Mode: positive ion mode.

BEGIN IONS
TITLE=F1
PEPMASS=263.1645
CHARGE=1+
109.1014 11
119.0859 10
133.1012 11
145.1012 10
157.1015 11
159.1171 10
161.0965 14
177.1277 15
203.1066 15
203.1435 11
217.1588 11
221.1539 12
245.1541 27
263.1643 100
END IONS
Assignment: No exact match. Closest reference: Damsin, C=C1C(=O)OC2C1CCC(C)C1CCC(=O)C12C ([M+H]+ 249.1485), shifted by +14.0157 (+CH2). Ion C16H23O3+, neutral C16H22O3. The formula is firmer than the structure. RT = 8.5 min.
Peak formulas, by exact mass: 109.1014 = C8H13+ | 119.0859 = C9H11+ | 133.1012 = C10H13+ | 145.1012 = C11H13+ | 157.1015 = C12H13+ | 159.1171 = C12H15+ | 161.0965 = C11H13O+ | 203.1066 = C13H15O2+ (C3H8O lost) | 203.1435 = C14H19O+ (C2H4O2 lost) | 217.1588 = C15H21O+ (CH2O2 lost) | 245.1541 = C16H21O2+ (H2O lost) | 263.1643 = C16H23O3+ (precursor)

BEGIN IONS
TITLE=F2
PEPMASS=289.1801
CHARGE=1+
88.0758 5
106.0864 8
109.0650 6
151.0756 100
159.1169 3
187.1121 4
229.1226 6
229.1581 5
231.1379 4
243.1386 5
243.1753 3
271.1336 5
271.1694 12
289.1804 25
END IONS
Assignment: Composition C18H25O3+; not identified further. RT = 8.5 min.
Peak formulas, by exact mass: 109.0650 = C7H9O+ | 151.0756 = C9H11O2+ | 229.1226 = C15H17O2+ (C3H8O lost) | 229.1581 = C16H21O+ (C2H4O2 lost) | 243.1386 = C16H19O2+ (C2H6O lost) | 271.1694 = C18H23O2+ (H2O lost) | 289.1804 = C18H25O3+ (precursor)

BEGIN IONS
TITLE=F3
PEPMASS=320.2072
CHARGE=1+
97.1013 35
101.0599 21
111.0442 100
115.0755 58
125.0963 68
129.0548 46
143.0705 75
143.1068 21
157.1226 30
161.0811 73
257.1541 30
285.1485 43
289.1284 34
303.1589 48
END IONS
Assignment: Likely formula C15H26O6 ([M+NH4]+, ion C15H30NO6+). RT = 8.5 min.
Peak formulas, by exact mass: 97.1013 = C7H13+ | 101.0599 = C5H9O2+ | 111.0442 = C6H7O2+ | 115.0755 = C6H11O2+ | 125.0963 = C8H13O+ | 129.0548 = C6H9O3+ | 143.0705 = C7H11O3+ | 143.1068 = C8H15O2+ | 157.1226 = C9H17O2+ | 161.0811 = C7H13O4+

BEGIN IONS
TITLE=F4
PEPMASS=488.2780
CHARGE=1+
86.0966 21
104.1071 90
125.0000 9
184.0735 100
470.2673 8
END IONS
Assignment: [M+H]+ of LPC 16:4, C24H42NO7P (rule-based lipid annotation). The chain is known only by its carbons and double bonds. RT = 8.5 min.
Peak formulas, by exact mass: 86.0966 = C5H12N+ | 104.1071 = C5H14NO+ | 125.0000 = C2H6O4P+ | 184.0735 = C5H15NO4P+ | 470.2673 = C24H41NO6P+ (H2O lost)

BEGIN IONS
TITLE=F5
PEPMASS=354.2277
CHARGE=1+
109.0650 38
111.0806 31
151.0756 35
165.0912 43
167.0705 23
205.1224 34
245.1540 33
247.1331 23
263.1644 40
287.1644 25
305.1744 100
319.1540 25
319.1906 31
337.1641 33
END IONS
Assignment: Likely formula C19H28O5 ([M+NH4]+, ion C19H32NO5+). RT = 8.5 min.
Peak formulas, by exact mass: 109.0650 = C7H9O+ | 111.0806 = C7H11O+ | 151.0756 = C9H11O2+ | 165.0912 = C10H13O2+ | 167.0705 = C9H11O3+ | 205.1224 = C13H17O2+ | 245.1540 = C16H21O2+ | 263.1644 = C16H23O3+ (C3H9NO2 lost) | 287.1644 = C18H23O3+ (CH9NO2 lost) | 305.1744 = C18H25O4+ (CH7NO lost) | 319.1906 = C19H27O4+ (H2O + NH3 lost)

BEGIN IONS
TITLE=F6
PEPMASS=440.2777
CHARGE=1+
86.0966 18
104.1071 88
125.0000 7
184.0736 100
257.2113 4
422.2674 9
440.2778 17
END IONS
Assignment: lysophosphatidylcholine; LPC 12:0; C20H42NO7P; [M+H]+. RT = 8.6 min.
Peak formulas, by exact mass: 86.0966 = C5H12N+ | 104.1071 = C5H14NO+ | 125.0000 = C2H6O4P+ | 184.0736 = C5H15NO4P+ | 257.2113 = C15H29O3+ | 422.2674 = C20H41NO6P+ (H2O lost) | 440.2778 = C20H43NO7P+ (precursor)

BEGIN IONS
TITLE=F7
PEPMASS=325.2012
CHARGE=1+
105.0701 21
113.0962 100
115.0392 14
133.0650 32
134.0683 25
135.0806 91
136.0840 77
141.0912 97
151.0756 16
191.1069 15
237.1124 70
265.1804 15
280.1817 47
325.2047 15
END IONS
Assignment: Composition C18H29O5+; not identified further. RT = 8.6 min.
Peak formulas, by exact mass: 105.0701 = C8H9+ | 113.0962 = C7H13O+ | 115.0392 = C5H7O3+ | 133.0650 = C9H9O+ | 135.0806 = C9H11O+ | 141.0912 = C8H13O2+ | 151.0756 = C9H11O2+ | 191.1069 = C12H15O2+ | 237.1124 = C13H17O4+ (C5H12O lost) | 265.1804 = C16H25O3+ (C2H4O2 lost) | 325.2047 = C18H29O5+ (precursor)

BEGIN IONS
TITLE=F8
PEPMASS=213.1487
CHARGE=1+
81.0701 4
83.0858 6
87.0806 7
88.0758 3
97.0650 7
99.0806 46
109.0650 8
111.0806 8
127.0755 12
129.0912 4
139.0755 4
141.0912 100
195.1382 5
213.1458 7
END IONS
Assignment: Composition C12H21O3+; not identified further. RT = 8.6 min.
Peak formulas, by exact mass: 83.0858 = C6H11+ | 87.0806 = C5H11O+ | 97.0650 = C6H9O+ | 99.0806 = C6H11O+ | 109.0650 = C7H9O+ | 111.0806 = C7H11O+ | 127.0755 = C7H11O2+ (C5H10O lost) | 129.0912 = C7H13O2+ (C5H8O lost) | 141.0912 = C8H13O2+ (C4H8O lost) | 195.1382 = C12H19O2+ (H2O lost)

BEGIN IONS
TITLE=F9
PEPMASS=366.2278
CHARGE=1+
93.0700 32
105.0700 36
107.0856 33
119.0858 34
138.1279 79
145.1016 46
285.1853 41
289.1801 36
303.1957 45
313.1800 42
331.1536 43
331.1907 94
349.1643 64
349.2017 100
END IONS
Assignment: Composition C20H32NO5+; not identified further. RT = 8.6 min.
Peak formulas, by exact mass: 93.0700 = C7H9+ | 105.0700 = C8H9+ | 107.0856 = C8H11+ | 119.0858 = C9H11+ | 145.1016 = C11H13+ | 285.1853 = C19H25O2+ (CH7NO3 lost) | 289.1801 = C18H25O3+ (C2H7NO2 lost) | 303.1957 = C19H27O3+ (CH5NO2 lost) | 313.1800 = C20H25O3+ (2 H2O + NH3 lost) | 331.1907 = C20H27O4+ (H2O + NH3 lost) | 349.2017 = C20H29O5+ (NH3 lost)

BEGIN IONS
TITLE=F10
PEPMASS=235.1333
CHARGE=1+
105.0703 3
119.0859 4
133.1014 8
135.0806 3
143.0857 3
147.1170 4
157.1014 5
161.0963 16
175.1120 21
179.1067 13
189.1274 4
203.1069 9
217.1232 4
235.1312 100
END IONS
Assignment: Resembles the [M+H]+ spectrum of Eremofortin B (C=C(C)C1CC2(C)C(=CC1=O)C1OC1C(O)C2C, m/z 249.1485); the precursor differs by -CH2. That gives C14H18O3 ([M+H]+). The scaffold is a hypothesis. RT = 8.6 min.
Peak formulas, by exact mass: 105.0703 = C8H9+ | 119.0859 = C9H11+ | 133.1014 = C10H13+ | 135.0806 = C9H11O+ | 143.0857 = C11H11+ (C3H8O3 lost) | 147.1170 = C11H15+ (C3H4O3 lost) | 157.1014 = C12H13+ (C2H6O3 lost) | 161.0963 = C11H13O+ (C3H6O2 lost) | 175.1120 = C12H15O+ (C2H4O2 lost) | 179.1067 = C11H15O2+ (C3H4O lost) | 189.1274 = C13H17O+ (CH2O2 lost) | 217.1232 = C14H17O2+ (H2O lost) | 235.1312 = C14H19O3+ (precursor)

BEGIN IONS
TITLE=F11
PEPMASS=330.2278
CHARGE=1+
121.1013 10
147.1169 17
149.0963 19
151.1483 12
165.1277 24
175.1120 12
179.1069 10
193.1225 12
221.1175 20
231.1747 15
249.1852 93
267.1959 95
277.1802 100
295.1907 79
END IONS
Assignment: Composition C17H32NO5+; not identified further. RT = 8.6 min.
Peak formulas, by exact mass: 121.1013 = C9H13+ | 147.1169 = C11H15+ | 149.0963 = C10H13O+ | 151.1483 = C11H19+ | 165.1277 = C11H17O+ | 175.1120 = C12H15O+ | 179.1069 = C11H15O2+ | 231.1747 = C16H23O+ (CH9NO4 lost) | 249.1852 = C16H25O2+ (CH7NO3 lost) | 267.1959 = C16H27O3+ (CH5NO2 lost) | 277.1802 = C17H25O3+ (2 H2O + NH3 lost) | 295.1907 = C17H27O4+ (H2O + NH3 lost)

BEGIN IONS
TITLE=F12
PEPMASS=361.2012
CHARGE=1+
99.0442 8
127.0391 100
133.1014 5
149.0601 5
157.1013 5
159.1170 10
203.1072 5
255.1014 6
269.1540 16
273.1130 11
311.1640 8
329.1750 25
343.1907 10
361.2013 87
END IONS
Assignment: Composition C21H29O5+; not identified further. RT = 8.6 min.
Peak formulas, by exact mass: 99.0442 = C5H7O2+ | 127.0391 = C6H7O3+ | 133.1014 = C10H13+ | 149.0601 = C9H9O2+ | 157.1013 = C12H13+ | 159.1170 = C12H15+ | 203.1072 = C13H15O2+ | 269.1540 = C18H21O2+ (C3H8O3 lost) | 273.1130 = C16H17O4+ (C5H12O lost) | 311.1640 = C20H23O3+ (CH6O2 lost) | 329.1750 = C20H25O4+ (CH4O lost) | 343.1907 = C21H27O4+ (H2O lost) | 361.2013 = C21H29O5+ (precursor)

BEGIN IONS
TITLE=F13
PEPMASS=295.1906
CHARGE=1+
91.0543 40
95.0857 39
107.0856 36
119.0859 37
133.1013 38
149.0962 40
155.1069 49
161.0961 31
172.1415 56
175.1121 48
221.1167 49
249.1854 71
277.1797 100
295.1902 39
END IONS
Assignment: Composition C17H27O4+; not identified further. RT = 8.6 min.
Peak formulas, by exact mass: 91.0543 = C7H7+ | 95.0857 = C7H11+ | 107.0856 = C8H11+ | 119.0859 = C9H11+ | 133.1013 = C10H13+ | 149.0962 = C10H13O+ | 155.1069 = C9H15O2+ | 161.0961 = C11H13O+ | 175.1121 = C12H15O+ | 221.1167 = C13H17O3+ (C4H10O lost) | 249.1854 = C16H25O2+ (CH2O2 lost) | 277.1797 = C17H25O3+ (H2O lost) | 295.1902 = C17H27O4+ (precursor)

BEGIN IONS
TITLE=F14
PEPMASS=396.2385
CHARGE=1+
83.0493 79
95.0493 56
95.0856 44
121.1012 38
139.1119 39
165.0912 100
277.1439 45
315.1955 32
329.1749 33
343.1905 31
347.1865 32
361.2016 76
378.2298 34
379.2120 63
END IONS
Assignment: Composition C21H34NO6+; not identified further. RT = 8.7 min.
Peak formulas, by exact mass: 83.0493 = C5H7O+ | 95.0493 = C6H7O+ | 95.0856 = C7H11+ | 121.1012 = C9H13+ | 139.1119 = C9H15O+ | 165.0912 = C10H13O2+ | 277.1439 = C16H21O4+ | 315.1955 = C20H27O3+ (CH7NO3 lost) | 329.1749 = C20H25O4+ (CH9NO2 lost) | 343.1905 = C21H27O4+ (2 H2O + NH3 lost) | 347.1865 = C20H27O5+ (CH7NO lost) | 361.2016 = C21H29O5+ (H2O + NH3 lost) | 379.2120 = C21H31O6+ (NH3 lost)

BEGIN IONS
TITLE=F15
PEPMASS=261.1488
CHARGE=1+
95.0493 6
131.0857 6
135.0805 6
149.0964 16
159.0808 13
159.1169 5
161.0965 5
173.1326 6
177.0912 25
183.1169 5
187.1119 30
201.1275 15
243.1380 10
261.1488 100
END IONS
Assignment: Composition C16H21O3+; not identified further. RT = 8.7 min.
Peak formulas, by exact mass: 95.0493 = C6H7O+ | 131.0857 = C10H11+ | 135.0805 = C9H11O+ | 149.0964 = C10H13O+ | 159.0808 = C11H11O+ | 159.1169 = C12H15+ | 161.0965 = C11H13O+ | 173.1326 = C13H17+ (C3H4O3 lost) | 177.0912 = C11H13O2+ (C5H8O lost) | 183.1169 = C14H15+ (C2H6O3 lost) | 187.1119 = C13H15O+ (C3H6O2 lost) | 201.1275 = C14H17O+ (C2H4O2 lost) | 243.1380 = C16H19O2+ (H2O lost) | 261.1488 = C16H21O3+ (precursor)

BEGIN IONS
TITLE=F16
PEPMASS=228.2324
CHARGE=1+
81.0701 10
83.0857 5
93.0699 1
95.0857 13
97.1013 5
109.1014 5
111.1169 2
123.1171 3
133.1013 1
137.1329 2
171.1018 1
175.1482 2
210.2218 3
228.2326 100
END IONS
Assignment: Likely formula C14H29NO ([M+H]+, ion C14H30NO+). RT = 8.7 min.
Peak formulas, by exact mass: 81.0701 = C6H9+ | 83.0857 = C6H11+ | 93.0699 = C7H9+ | 95.0857 = C7H11+ | 97.1013 = C7H13+ | 109.1014 = C8H13+ | 111.1169 = C8H15+ | 123.1171 = C9H15+ | 210.2218 = C14H28N+ (H2O lost) | 228.2326 = C14H30NO+ (precursor)

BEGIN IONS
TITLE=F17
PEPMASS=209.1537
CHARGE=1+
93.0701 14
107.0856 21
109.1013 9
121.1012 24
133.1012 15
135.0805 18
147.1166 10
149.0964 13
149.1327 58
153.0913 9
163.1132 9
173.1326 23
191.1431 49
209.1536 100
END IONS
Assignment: Composition C13H21O2+; not identified further. RT = 8.7 min.
Peak formulas, by exact mass: 93.0701 = C7H9+ | 107.0856 = C8H11+ | 109.1013 = C8H13+ | 121.1012 = C9H13+ (C4H8O2 lost) | 133.1012 = C10H13+ (C3H8O2 lost) | 135.0805 = C9H11O+ (C4H10O lost) | 147.1166 = C11H15+ (C2H6O2 lost) | 149.0964 = C10H13O+ (C3H8O lost) | 149.1327 = C11H17+ (C2H4O2 lost) | 153.0913 = C9H13O2+ (C4H8 lost) | 173.1326 = C13H17+ (2 H2O lost) | 191.1431 = C13H19O+ (H2O lost) | 209.1536 = C13H21O2+ (precursor)

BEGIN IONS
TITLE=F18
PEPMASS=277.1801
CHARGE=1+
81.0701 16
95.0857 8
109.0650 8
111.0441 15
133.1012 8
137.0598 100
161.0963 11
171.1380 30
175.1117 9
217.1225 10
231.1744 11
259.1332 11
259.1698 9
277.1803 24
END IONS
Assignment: Composition C17H25O3+; not identified further. RT = 8.7 min.
Peak formulas, by exact mass: 81.0701 = C6H9+ | 95.0857 = C7H11+ | 109.0650 = C7H9O+ | 111.0441 = C6H7O2+ | 133.1012 = C10H13+ | 137.0598 = C8H9O2+ | 161.0963 = C11H13O+ | 171.1380 = C10H19O2+ | 175.1117 = C12H15O+ | 217.1225 = C14H17O2+ (C3H8O lost) | 231.1744 = C16H23O+ (CH2O2 lost) | 259.1698 = C17H23O2+ (H2O lost) | 277.1803 = C17H25O3+ (precursor)

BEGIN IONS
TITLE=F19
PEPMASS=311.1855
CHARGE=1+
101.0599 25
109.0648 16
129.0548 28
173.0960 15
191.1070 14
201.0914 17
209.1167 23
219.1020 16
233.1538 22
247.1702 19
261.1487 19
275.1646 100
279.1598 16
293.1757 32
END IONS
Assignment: Composition C17H27O5+; not identified further. RT = 8.8 min.
Peak formulas, by exact mass: 101.0599 = C5H9O2+ | 109.0648 = C7H9O+ | 129.0548 = C6H9O3+ | 191.1070 = C12H15O2+ | 209.1167 = C12H17O3+ | 233.1538 = C15H21O2+ (C2H6O3 lost) | 247.1702 = C16H23O2+ (CH2O2 + H2O lost) | 261.1487 = C16H21O3+ (CH6O2 lost) | 275.1646 = C17H23O3+ (2 H2O lost) | 279.1598 = C16H23O4+ (CH4O lost) | 293.1757 = C17H25O4+ (H2O lost)

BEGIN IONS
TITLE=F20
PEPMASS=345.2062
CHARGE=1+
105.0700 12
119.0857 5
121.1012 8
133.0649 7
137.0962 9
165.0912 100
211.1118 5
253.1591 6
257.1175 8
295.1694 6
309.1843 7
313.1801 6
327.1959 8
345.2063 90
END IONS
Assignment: Composition C21H29O4+; not identified further. RT = 8.8 min.
Peak formulas, by exact mass: 105.0700 = C8H9+ | 119.0857 = C9H11+ | 121.1012 = C9H13+ | 133.0649 = C9H9O+ | 137.0962 = C9H13O+ | 165.0912 = C10H13O2+ | 211.1118 = C15H15O+ | 253.1591 = C18H21O+ (C3H8O3 lost) | 257.1175 = C16H17O3+ (C5H12O lost) | 295.1694 = C20H23O2+ (CH6O2 lost) | 309.1843 = C21H25O2+ (2 H2O lost) | 313.1801 = C20H25O3+ (CH4O lost) | 327.1959 = C21H27O3+ (H2O lost) | 345.2063 = C21H29O4+ (precursor)

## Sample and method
Source given for the study: Ocean Environmental Samples
Mass spectrometer: Q Exactive
Method: Q Exactive LC-MS
Title: 220420 PlumesBlooms EnvMetabOrbi
MassIVE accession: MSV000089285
